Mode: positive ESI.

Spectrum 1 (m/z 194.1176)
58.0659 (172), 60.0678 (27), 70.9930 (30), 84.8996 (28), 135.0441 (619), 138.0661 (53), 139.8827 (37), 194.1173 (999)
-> Likely formula C11H15NO2 ([M+H]+, ion C11H16NO2+). (p = 0.96). Eluted at 543 s.
Ranked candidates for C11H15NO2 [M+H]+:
  0.28 pentyl pyridine-4-carboxylate, CCCCCOC(=O)c1ccncc1
  0.72 not listed
Peak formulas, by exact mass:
  194.1173 precursor
  135.0441 C8H7O2+ loss of C3H9N
  58.0659 C3H8N+ loss of C8H8O2

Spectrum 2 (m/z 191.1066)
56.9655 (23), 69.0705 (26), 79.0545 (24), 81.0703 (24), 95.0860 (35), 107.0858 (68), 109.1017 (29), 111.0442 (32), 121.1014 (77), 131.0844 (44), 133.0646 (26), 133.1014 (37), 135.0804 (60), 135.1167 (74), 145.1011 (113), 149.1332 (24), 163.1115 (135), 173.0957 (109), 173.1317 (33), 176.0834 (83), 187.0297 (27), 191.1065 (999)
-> The ion is C12H15O2+. Possibly formed in the source. (p = 1.00). Eluted at 340 s.
Peak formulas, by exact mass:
  191.1065 precursor
  176.0834 C11H12O2+•
  173.0957 C12H13O+ loss of H2O
  163.1115 C11H15O+ loss of CO
  145.1011 C11H13+ loss of CH2O2
  135.1167 C10H15+ loss of C2O2
  135.0804 C9H11O+ loss of C3H4O
  133.1014 C10H13+ loss of C2H2O2
  133.0646 C9H9O+ loss of C3H6O
  121.1014 C9H13+ loss of C3H2O2
  111.0442 C6H7O2+ loss of C6H8
  109.1017 C8H13+ loss of C4H2O2
  107.0858 C8H11+ loss of C4H4O2
  95.0860 C7H11+ loss of C5H4O2
  81.0703 C6H9+ loss of C6H6O2
  79.0545 C6H7+ loss of C6H8O2
  69.0705 C5H9+ loss of C7H6O2

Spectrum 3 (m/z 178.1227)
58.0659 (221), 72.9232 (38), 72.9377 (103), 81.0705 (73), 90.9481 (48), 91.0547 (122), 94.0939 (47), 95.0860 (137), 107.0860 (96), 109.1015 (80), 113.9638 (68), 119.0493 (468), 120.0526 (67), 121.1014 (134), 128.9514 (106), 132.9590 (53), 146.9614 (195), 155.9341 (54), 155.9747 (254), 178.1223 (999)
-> The ion is C11H16NO+. (p = 1.00). Eluted at 466 s.
Ranked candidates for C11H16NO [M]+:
  0.28 (2-formylphenyl)methyl-trimethylazanium, C[N+](C)(C)Cc1ccccc1C=O
  0.17 trimethyl(phenacyl)azanium, C[N+](C)(C)CC(=O)c1ccccc1
  0.11 (3-formylphenyl)methyl-trimethylazanium, C[N+](C)(C)Cc1cccc(C=O)c1
  0.07 (4-formylphenyl)methyl-trimethylazanium, C[N+](C)(C)Cc1ccc(C=O)cc1
  0.37 not listed
Peak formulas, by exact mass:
  178.1223 precursor
  121.1014 C9H13+ loss of C2H3NO
  119.0493 C8H7O+ loss of C3H9N
  109.1015 C8H13+ loss of C3H3NO
  107.0860 C8H11+ loss of C3H5NO
  95.0860 C7H11+ loss of C4H5NO
  91.0547 C7H7+ loss of C4H9NO
  81.0705 C6H9+ loss of C5H7NO
  58.0659 C3H8N+ loss of C8H8O

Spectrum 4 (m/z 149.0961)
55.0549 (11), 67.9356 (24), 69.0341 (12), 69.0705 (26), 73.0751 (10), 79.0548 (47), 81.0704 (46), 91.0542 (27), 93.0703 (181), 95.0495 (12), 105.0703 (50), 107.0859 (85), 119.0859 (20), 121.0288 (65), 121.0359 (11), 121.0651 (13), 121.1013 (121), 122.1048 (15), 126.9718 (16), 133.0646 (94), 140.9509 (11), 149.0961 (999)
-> The ion is C10H13O+. (p = 1.00). Eluted at 338 s.
Peak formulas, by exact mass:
  149.0961 precursor
  133.0646 C9H9O+ loss of CH4
  121.1013 C9H13+ loss of CO
  121.0651 C8H9O+ loss of C2H4
  119.0859 C9H11+ loss of CH2O
  107.0859 C8H11+ loss of C2H2O
  105.0703 C8H9+ loss of C2H4O
  95.0495 C6H7O+ loss of C4H6
  93.0703 C7H9+ loss of C3H4O
  91.0542 C7H7+ loss of C3H6O
  81.0704 C6H9+ loss of C4H4O
  79.0548 C6H7+ loss of C4H6O
  69.0705 C5H9+ loss of C5H4O
  69.0341 C4H5O+ loss of C6H8
  55.0549 C4H7+ loss of C6H6O

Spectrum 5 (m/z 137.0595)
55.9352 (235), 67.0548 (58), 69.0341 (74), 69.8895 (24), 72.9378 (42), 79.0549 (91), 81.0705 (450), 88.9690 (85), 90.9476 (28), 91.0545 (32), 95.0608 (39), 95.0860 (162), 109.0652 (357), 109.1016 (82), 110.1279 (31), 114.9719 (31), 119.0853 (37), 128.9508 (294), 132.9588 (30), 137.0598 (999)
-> The ion is C8H9O2+. (p = 1.00). Eluted at 425 s.
Ranked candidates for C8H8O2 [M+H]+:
  0.07 2,5-Dimethyl-1,4-benzoquinone, CC1=CC(=O)C(C)=CC1=O
  0.05 Phenylacetic acid, O=C(O)Cc1ccccc1
  0.88 not listed
Peak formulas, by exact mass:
  137.0598 precursor
  109.0652 C7H9O+ loss of CO
  91.0545 C7H7+ loss of CH2O2
  81.0705 C6H9+ loss of C2O2
  79.0549 C6H7+ loss of C2H2O2
  69.0341 C4H5O+ loss of C4H4O
  67.0548 C5H7+ loss of C3H2O2

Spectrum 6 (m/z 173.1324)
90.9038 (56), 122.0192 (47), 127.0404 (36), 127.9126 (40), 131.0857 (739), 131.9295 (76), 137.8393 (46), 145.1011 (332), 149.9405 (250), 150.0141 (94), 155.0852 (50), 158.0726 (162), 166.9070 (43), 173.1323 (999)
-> The ion is C13H17+. (p = 1.00). Eluted at 376 s.
Ranked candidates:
  0.17 1,4,4-trimethyl-2,3-dihydronaphthalen-1-ol, CC1(C)CCC(C)(O)c2ccccc21 as [M+H-H2O]+
  0.06 1,1,6-Trimethyl-1,2-dihydronaphthalene, Cc1ccc2c(c1)C=CCC2(C)C as [M+H]+
  0.05 2-(5,6,7,8-tetrahydronaphthalen-2-yl)propan-2-ol, CC(C)(O)c1ccc2c(c1)CCCC2 as [M+H-H2O]+
  0.72 not listed
Peak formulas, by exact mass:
  173.1323 precursor
  145.1011 C11H13+ loss of C2H4
  131.0857 C10H11+ loss of C3H6

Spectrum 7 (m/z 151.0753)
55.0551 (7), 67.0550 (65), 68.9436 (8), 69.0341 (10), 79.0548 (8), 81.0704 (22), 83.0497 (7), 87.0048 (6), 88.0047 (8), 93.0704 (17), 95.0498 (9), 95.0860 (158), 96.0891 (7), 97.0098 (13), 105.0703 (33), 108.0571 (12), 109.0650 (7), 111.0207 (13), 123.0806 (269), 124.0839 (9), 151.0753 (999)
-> The ion is C9H11O2+. (p = 1.00). Eluted at 442 s.
Peak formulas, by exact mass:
  151.0753 precursor
  123.0806 C8H11O+ loss of CO
  105.0703 C8H9+ loss of CH2O2
  95.0860 C7H11+ loss of C2O2
  93.0704 C7H9+ loss of C2H2O2
  81.0704 C6H9+ loss of C3H2O2
  67.0550 C5H7+ loss of C4H4O2

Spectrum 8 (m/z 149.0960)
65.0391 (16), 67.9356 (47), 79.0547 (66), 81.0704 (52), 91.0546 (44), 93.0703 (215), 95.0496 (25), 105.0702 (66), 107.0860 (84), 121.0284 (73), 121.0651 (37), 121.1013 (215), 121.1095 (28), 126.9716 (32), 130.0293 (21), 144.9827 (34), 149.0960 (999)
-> The ion is C10H13O+. (p = 1.00). Eluted at 377 s.
Peak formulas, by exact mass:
  149.0960 precursor
  121.1013 C9H13+ loss of CO
  121.0651 C8H9O+ loss of C2H4
  107.0860 C8H11+ loss of C2H2O
  105.0702 C8H9+ loss of C2H4O
  95.0496 C6H7O+ loss of C4H6
  93.0703 C7H9+ loss of C3H4O
  91.0546 C7H7+ loss of C3H6O
  81.0704 C6H9+ loss of C4H4O
  79.0547 C6H7+ loss of C4H6O
  65.0391 C5H5+ loss of C5H8O

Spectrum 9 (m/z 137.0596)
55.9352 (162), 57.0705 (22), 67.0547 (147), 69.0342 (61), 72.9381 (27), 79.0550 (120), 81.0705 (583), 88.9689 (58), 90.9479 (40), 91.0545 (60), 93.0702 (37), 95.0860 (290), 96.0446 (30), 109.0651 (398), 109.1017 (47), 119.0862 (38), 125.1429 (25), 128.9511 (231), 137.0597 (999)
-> The ion is C8H9O2+. (p = 1.00). Eluted at 389 s.
Ranked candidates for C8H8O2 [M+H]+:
  0.07 2,5-Dimethyl-1,4-benzoquinone, CC1=CC(=O)C(C)=CC1=O
  0.05 Phenylacetic acid, O=C(O)Cc1ccccc1
  0.88 not listed
Peak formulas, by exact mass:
  137.0597 precursor
  109.0651 C7H9O+ loss of CO
  93.0702 C7H9+ loss of CO2
  91.0545 C7H7+ loss of CH2O2
  81.0705 C6H9+ loss of C2O2
  79.0550 C6H7+ loss of C2H2O2
  69.0342 C4H5O+ loss of C4H4O
  67.0547 C5H7+ loss of C3H2O2

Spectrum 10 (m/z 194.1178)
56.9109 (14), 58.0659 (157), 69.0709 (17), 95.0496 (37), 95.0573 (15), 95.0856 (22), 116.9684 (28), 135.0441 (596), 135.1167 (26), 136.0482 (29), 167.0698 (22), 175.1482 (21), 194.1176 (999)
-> The ion is C11H16NO2+. (p = 1.00). Eluted at 359 s.
Ranked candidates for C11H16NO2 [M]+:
  0.30 (4-carboxyphenyl)methyl-trimethylazanium, C[N+](C)(C)Cc1ccc(C(=O)O)cc1
  0.70 not listed
Peak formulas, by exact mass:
  194.1176 precursor
  135.1167 C10H15+ loss of CHNO2
  135.0441 C8H7O2+ loss of C3H9N
  95.0496 C6H7O+ loss of C5H9NO
  58.0659 C3H8N+ loss of C8H8O2

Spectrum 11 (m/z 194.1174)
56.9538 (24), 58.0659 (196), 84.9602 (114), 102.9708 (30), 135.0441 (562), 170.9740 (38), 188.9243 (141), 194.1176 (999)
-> The ion is C11H16NO2+. (p = 1.00). Eluted at 737 s.
Ranked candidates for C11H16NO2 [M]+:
  0.41 (4-carboxyphenyl)methyl-trimethylazanium, C[N+](C)(C)Cc1ccc(C(=O)O)cc1
  0.05 (3-carboxyphenyl)methyl-trimethylazanium, C[N+](C)(C)Cc1cccc(C(=O)O)c1
  0.54 not listed
Peak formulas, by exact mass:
  194.1176 precursor
  135.0441 C8H7O2+ loss of C3H9N
  58.0659 C3H8N+ loss of C8H8O2

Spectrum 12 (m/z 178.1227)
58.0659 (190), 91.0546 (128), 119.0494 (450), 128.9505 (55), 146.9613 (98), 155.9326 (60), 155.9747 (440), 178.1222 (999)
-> The ion is C11H16NO+. (p = 1.00). Eluted at 529 s.
Ranked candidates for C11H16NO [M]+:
  0.28 (2-formylphenyl)methyl-trimethylazanium, C[N+](C)(C)Cc1ccccc1C=O
  0.17 trimethyl(phenacyl)azanium, C[N+](C)(C)CC(=O)c1ccccc1
  0.11 (3-formylphenyl)methyl-trimethylazanium, C[N+](C)(C)Cc1cccc(C=O)c1
  0.07 (4-formylphenyl)methyl-trimethylazanium, C[N+](C)(C)Cc1ccc(C=O)cc1
  0.37 not listed
Peak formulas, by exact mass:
  178.1222 precursor
  119.0494 C8H7O+ loss of C3H9N
  91.0546 C7H7+ loss of C4H9NO
  58.0659 C3H8N+ loss of C8H8O

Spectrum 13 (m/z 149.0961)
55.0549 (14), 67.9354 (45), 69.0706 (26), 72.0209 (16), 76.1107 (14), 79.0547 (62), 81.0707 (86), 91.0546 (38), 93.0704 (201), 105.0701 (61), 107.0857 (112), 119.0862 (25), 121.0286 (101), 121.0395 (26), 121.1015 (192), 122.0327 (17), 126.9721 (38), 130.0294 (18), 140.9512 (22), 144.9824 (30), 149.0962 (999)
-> The ion is C10H13O+. (p = 1.00). Eluted at 412 s.
Peak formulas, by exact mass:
  149.0962 precursor
  121.1015 C9H13+ loss of CO
  119.0862 C9H11+ loss of CH2O
  107.0857 C8H11+ loss of C2H2O
  105.0701 C8H9+ loss of C2H4O
  93.0704 C7H9+ loss of C3H4O
  91.0546 C7H7+ loss of C3H6O
  81.0707 C6H9+ loss of C4H4O
  79.0547 C6H7+ loss of C4H6O
  69.0706 C5H9+ loss of C5H4O
  55.0549 C4H7+ loss of C6H6O

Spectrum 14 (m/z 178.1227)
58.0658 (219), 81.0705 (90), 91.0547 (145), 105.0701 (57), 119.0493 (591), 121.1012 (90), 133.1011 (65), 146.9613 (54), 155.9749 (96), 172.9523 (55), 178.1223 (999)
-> The ion is C11H16NO+. (p = 1.00). Eluted at 377 s.
Ranked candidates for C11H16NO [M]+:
  0.34 (3-formylphenyl)methyl-trimethylazanium, C[N+](C)(C)Cc1cccc(C=O)c1
  0.27 (2-formylphenyl)methyl-trimethylazanium, C[N+](C)(C)Cc1ccccc1C=O
  0.16 trimethyl(phenacyl)azanium, C[N+](C)(C)CC(=O)c1ccccc1
  0.04 (4-formylphenyl)methyl-trimethylazanium, C[N+](C)(C)Cc1ccc(C=O)cc1
  0.19 not listed
Peak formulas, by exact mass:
  178.1223 precursor
  133.1011 C10H13+ loss of CH3NO
  121.1012 C9H13+ loss of C2H3NO
  119.0493 C8H7O+ loss of C3H9N
  105.0701 C8H9+ loss of C3H7NO
  91.0547 C7H7+ loss of C4H9NO
  81.0705 C6H9+ loss of C5H7NO
  58.0658 C3H8N+ loss of C8H8O

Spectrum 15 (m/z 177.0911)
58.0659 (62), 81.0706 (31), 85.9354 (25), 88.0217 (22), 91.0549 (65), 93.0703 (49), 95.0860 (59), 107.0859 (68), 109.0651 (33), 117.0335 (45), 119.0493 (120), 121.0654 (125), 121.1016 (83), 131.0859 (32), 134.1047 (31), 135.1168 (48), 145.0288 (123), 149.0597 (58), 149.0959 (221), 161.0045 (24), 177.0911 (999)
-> The ion is C11H13O2+. (p = 1.00). Eluted at 410 s.
Peak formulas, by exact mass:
  177.0911 precursor
  149.0959 C10H13O+ loss of CO
  149.0597 C9H9O2+ loss of C2H4
  131.0859 C10H11+ loss of CH2O2
  121.1016 C9H13+ loss of C2O2
  121.0654 C8H9O+ loss of C3H4O
  119.0493 C8H7O+ loss of C3H6O
  117.0335 C8H5O+ loss of C3H8O
  109.0651 C7H9O+ loss of C4H4O
  107.0859 C8H11+ loss of C3H2O2
  95.0860 C7H11+ loss of C4H2O2
  93.0703 C7H9+ loss of C4H4O2
  91.0549 C7H7+ loss of C4H6O2
  81.0706 C6H9+ loss of C5H4O2

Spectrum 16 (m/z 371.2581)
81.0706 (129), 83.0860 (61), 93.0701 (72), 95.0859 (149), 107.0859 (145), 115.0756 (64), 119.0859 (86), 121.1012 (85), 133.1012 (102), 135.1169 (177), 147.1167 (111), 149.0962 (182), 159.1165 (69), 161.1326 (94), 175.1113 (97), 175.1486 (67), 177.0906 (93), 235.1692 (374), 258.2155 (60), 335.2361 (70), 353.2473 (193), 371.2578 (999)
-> The ion is C24H35O3+. Likely class: Steroids and steroid derivatives. (p = 1.00). Eluted at 371 s.
Peak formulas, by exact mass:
  371.2578 precursor
  353.2473 C24H33O2+ loss of H2O
  235.1692 C15H23O2+ loss of C9H12O
  177.0906 C11H13O2+ loss of C13H22O
  175.1486 C13H19+ loss of C11H16O3
  175.1113 C12H15O+ loss of C12H20O2
  161.1326 C12H17+
  159.1165 C12H15+
  149.0962 C10H13O+
  147.1167 C11H15+
  135.1169 C10H15+
  133.1012 C10H13+
  121.1012 C9H13+
  119.0859 C9H11+
  115.0756 C6H11O2+
  107.0859 C8H11+
  95.0859 C7H11+
  93.0701 C7H9+
  83.0860 C6H11+
  81.0706 C6H9+

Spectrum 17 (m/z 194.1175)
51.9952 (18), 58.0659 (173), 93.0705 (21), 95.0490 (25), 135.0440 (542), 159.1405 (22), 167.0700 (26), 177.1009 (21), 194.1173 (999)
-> The ion is C11H16NO2+. (p = 0.99). Eluted at 513 s.
Ranked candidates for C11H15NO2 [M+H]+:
  0.32 1,3-Benzodioxolylbutanamine, CCC(N)Cc1ccc2c(c1)OCO2
  0.68 not listed
Peak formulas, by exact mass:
  194.1173 precursor
  135.0440 C8H7O2+ loss of C3H9N
  95.0490 C6H7O+ loss of C5H9NO
  58.0659 C3H8N+ loss of C8H8O2

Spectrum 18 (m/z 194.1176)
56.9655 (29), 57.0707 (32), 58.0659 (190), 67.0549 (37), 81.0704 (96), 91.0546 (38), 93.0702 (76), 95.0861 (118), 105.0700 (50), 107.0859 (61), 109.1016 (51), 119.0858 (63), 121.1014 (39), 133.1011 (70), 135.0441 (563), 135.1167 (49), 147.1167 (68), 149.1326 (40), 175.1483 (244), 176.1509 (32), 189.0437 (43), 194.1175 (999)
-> The ion is C11H16NO2+. (p = 1.00). Eluted at 390 s.
Ranked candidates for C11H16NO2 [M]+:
  0.30 (4-carboxyphenyl)methyl-trimethylazanium, C[N+](C)(C)Cc1ccc(C(=O)O)cc1
  0.70 not listed
Peak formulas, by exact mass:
  194.1175 precursor
  135.1167 C10H15+ loss of CHNO2
  135.0441 C8H7O2+ loss of C3H9N
  133.1011 C10H13+ loss of CH3NO2
  121.1014 C9H13+ loss of C2H3NO2
  119.0858 C9H11+ loss of C2H5NO2
  109.1016 C8H13+ loss of C3H3NO2
  107.0859 C8H11+ loss of C3H5NO2
  105.0700 C8H9+ loss of C3H7NO2
  95.0861 C7H11+ loss of C4H5NO2
  93.0702 C7H9+ loss of C4H7NO2
  91.0546 C7H7+ loss of C4H9NO2
  81.0704 C6H9+ loss of C5H7NO2
  67.0549 C5H7+ loss of C6H9NO2
  58.0659 C3H8N+ loss of C8H8O2
  57.0707 C4H9+ loss of C7H7NO2

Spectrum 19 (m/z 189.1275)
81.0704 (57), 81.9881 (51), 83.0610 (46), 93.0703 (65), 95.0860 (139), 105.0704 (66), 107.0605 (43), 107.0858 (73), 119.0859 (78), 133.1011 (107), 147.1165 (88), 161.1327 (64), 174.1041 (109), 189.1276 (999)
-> The ion is C13H17O+. (p = 0.99). Eluted at 370 s.
Peak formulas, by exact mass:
  189.1276 precursor
  174.1041 C12H14O+•
  161.1327 C12H17+ loss of CO
  147.1165 C11H15+ loss of C2H2O
  133.1011 C10H13+ loss of C3H4O
  119.0859 C9H11+ loss of C4H6O
  107.0858 C8H11+ loss of C5H6O
  105.0704 C8H9+ loss of C5H8O
  95.0860 C7H11+ loss of C6H6O
  93.0703 C7H9+ loss of C6H8O
  81.0704 C6H9+ loss of C7H8O

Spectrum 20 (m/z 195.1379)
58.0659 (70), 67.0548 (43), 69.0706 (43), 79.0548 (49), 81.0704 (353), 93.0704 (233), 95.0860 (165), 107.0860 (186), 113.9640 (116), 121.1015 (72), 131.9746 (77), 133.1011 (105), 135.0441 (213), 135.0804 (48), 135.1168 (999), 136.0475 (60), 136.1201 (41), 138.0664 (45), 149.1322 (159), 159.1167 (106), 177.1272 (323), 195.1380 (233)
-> The ion is C12H19O2+. Likely class: Lactones. (p = 1.00). Eluted at 404 s.
Peak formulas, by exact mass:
  195.1380 precursor
  177.1272 C12H17O+ loss of H2O
  159.1167 C12H15+ loss of 2 H2O
  149.1322 C11H17+ loss of CH2O2
  135.1168 C10H15+ loss of C2H4O2
  135.0804 C9H11O+ loss of C3H8O
  133.1011 C10H13+ loss of C2H6O2
  121.1015 C9H13+ loss of C3H6O2
  107.0860 C8H11+ loss of C4H8O2
  95.0860 C7H11+ loss of C5H8O2
  93.0704 C7H9+ loss of C5H10O2
  81.0704 C6H9+ loss of C6H10O2
  79.0548 C6H7+ loss of C6H12O2
  69.0706 C5H9+ loss of C7H10O2
  67.0548 C5H7+ loss of C7H12O2

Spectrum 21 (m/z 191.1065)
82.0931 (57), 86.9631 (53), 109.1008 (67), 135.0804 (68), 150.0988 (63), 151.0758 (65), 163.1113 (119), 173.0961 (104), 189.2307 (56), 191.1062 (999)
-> The ion is C12H15O2+. (p = 0.96). Eluted at 506 s.
Ranked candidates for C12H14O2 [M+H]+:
  0.17 3,8a-dimethyl-5,8-dihydro-4aH-naphthalene-1,4-dione, CC1=CC(=O)C2(C)CC=CCC2C1=O
  0.04 2-(6-oxocyclohexen-1-yl)cyclohex-2-en-1-one, O=C1CCCC=C1C1=CCCCC1=O
  0.03 6-methoxy-5-methyl-3,4-dihydro-2H-naphthalen-1-one, COc1ccc2c(c1C)CCCC2=O
  0.76 not listed
Peak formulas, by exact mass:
  191.1062 precursor
  173.0961 C12H13O+ loss of H2O
  163.1113 C11H15O+ loss of CO
  151.0758 C9H11O2+ loss of C3H4
  135.0804 C9H11O+ loss of C3H4O
  109.1008 C8H13+ loss of C4H2O2

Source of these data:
Organism: Rattus norvegicus
Acquired on: Q Exactive
Extract: methanol-water methanol-water (1:1)
Strain: Sprague Dawley
Time: time point 2
Material: feces
Latitude and longitude as deposited: 42.06 N, 87.67 W
Treatment: prebiotic diet (GOS and polydextrose)
Method: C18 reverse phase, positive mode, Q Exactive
Dataset: ONR Primary - Stool and Plasma
